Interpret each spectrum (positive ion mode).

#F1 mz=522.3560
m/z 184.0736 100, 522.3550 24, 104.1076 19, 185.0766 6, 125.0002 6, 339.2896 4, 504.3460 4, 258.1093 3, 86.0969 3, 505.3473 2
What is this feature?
Level 3: LPC 18:1 | C26H52NO7P | [M+H]+. Double-bond position and branching are not determined. tR 430 s.
Peaks: 104.1076: C5H14NO+; 125.0002: C2H6O4P+; 184.0736: C5H15NO4P+; 522.3550: precursor

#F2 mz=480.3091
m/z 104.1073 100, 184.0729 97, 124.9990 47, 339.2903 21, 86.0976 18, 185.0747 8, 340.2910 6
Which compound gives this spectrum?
Composition C23H47NO7P+; not identified further. Class: Glycerophospholipids. tR 431 s.
Peaks: 86.0976: C5H12N+; 104.1073: C5H14NO+; 184.0729: C9H12O4+•; 339.2903: C21H39O3+ (C2H8NO4P lost)

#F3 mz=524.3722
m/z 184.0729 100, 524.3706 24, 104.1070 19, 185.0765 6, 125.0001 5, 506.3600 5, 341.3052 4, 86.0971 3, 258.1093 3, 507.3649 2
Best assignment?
LPC 18:0, C26H54NO7P, [M+H]+; lysophosphatidylcholine by its class-specific fragments. tR 458 s.
Peaks: 104.1070: C5H14NO+; 125.0001: C2H6O4P+; 184.0729: C9H12O4+•; 524.3706: precursor

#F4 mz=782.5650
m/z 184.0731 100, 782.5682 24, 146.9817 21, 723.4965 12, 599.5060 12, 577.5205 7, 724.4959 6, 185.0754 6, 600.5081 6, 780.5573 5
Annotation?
Composition C42H82NNaO8P+; not identified further. tR 522 s.
Peaks: 146.9817: C2H5NaO4P+; 599.5060: C39H67O4+ (C3H15NNaO4P lost); 723.4965: C39H73NaO8P+ (C3H9N lost); 782.5682: precursor

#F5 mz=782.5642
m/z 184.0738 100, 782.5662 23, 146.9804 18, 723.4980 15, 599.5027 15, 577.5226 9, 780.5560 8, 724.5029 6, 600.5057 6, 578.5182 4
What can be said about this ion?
Composition C42H82NNaO8P+; not identified further. tR 524 s.
Peaks: 577.5226: C37H69O4+; 599.5027: C37H68NaO4+ (C5H14NO4P lost); 723.4980: C39H73NaO8P+ (C3H9N lost); 782.5662: precursor

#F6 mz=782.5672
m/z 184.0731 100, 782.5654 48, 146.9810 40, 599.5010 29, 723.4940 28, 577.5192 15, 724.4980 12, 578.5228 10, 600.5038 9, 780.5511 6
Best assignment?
Composition C42H82NNaO8P+; not identified further. tR 537 s.
Peaks: 577.5192: C35H70NaO4+; 723.4940: C39H73NaO8P+ (C3H9N lost); 782.5654: precursor

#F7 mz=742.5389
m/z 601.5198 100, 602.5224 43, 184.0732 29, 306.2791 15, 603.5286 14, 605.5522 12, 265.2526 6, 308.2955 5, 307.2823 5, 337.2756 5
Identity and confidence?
Composition C41H77NO8P+; not identified further. tR 583 s.
Peaks: 184.0732: C5H15NO4P+; 265.2526: C18H33O+; 308.2955: C20H38NO+; 337.2756: C21H37O3+; 601.5198: C39H69O4+ (C2H8NO4P lost); 605.5522: C39H73O4+ (C2H4NO4P lost)

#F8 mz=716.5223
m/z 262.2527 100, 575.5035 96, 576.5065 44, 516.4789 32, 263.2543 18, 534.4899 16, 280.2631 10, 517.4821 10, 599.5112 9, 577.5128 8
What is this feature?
[M+H]+ of PE 34:2, C39H74NO8P (rule-based lipid annotation). tR 597 s.
Peaks: 516.4789: C34H62NO2+; 534.4899: C34H64NO3+ (C5H11O5P lost)

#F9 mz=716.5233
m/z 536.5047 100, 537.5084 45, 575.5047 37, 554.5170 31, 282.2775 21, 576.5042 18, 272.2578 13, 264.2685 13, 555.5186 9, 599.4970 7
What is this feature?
Level 3: PE 34:2 | C39H74NO8P | [M+H]+. tR 605 s.
Peaks: 536.5047: C34H66NO3+ (C5H9O5P lost); 554.5170: C34H68NO4+ (C5H7O4P lost); 575.5047: C37H67O4+ (C2H8NO4P lost)

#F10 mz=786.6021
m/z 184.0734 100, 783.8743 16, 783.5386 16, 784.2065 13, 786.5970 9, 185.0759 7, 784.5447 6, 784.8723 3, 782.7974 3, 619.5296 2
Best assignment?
Lipid: PC 36:2 (C44H84NO8P, [M+H]+). tR 653 s.
Peaks: 184.0734: C5H15NO4P+; 786.5970: precursor

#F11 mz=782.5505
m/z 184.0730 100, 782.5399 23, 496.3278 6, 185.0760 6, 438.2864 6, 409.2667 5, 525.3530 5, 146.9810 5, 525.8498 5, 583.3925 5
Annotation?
Unassigned. tR 664 s.

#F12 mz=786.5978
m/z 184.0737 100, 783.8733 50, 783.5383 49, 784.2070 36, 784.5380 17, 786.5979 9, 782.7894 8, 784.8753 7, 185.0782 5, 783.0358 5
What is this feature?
Level 3: PC 36:2 | C44H84NO8P | [M+H]+. Sum composition; the individual chains are not resolved. tR 665 s.
Peaks: 184.0737: C5H15NO4P+; 786.5979: precursor

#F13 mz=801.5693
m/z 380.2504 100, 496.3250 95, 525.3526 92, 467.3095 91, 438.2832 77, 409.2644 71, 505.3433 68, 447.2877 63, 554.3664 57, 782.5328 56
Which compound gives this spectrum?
Not annotated. tR 702 s.

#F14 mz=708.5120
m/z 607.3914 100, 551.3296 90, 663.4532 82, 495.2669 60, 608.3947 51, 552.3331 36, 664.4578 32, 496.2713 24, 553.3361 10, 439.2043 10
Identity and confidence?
Not annotated. tR 704 s.

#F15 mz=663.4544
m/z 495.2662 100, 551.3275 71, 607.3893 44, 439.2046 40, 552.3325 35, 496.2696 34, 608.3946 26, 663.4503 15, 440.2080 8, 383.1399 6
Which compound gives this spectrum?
Level 2: Tris(2,4-di-tert-butylphenyl)phosphate | C42H63O4P | [M+H]+ | CC(C)(C)c1ccc(OP(=O)(Oc2ccc(C(C)(C)C)cc2C(C)(C)C)Oc2ccc(C(C)(C)C)cc2C(C)(C)C)c(C(C)(C)C)c1 May be an in-source fragment of F14. tR 708 s.
Peaks: 439.2046: C26H32O4P+; 495.2662: C30H40O4P+ (C12H24 lost); 663.4503: precursor

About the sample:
Source given for the study: food metagenome
Instrument: maXis
Sample: food category: food_source_complex; setting: solid material, frozen; method: C18 reverse phase UHPLC, ESI positive, Bruker maXis impact HD; material: Grain_mixtures_zoo_foods_corn_base; extract: ethanol-water (19:1)
Dataset: GFOP - Food - Beverage - Data set 1
Repository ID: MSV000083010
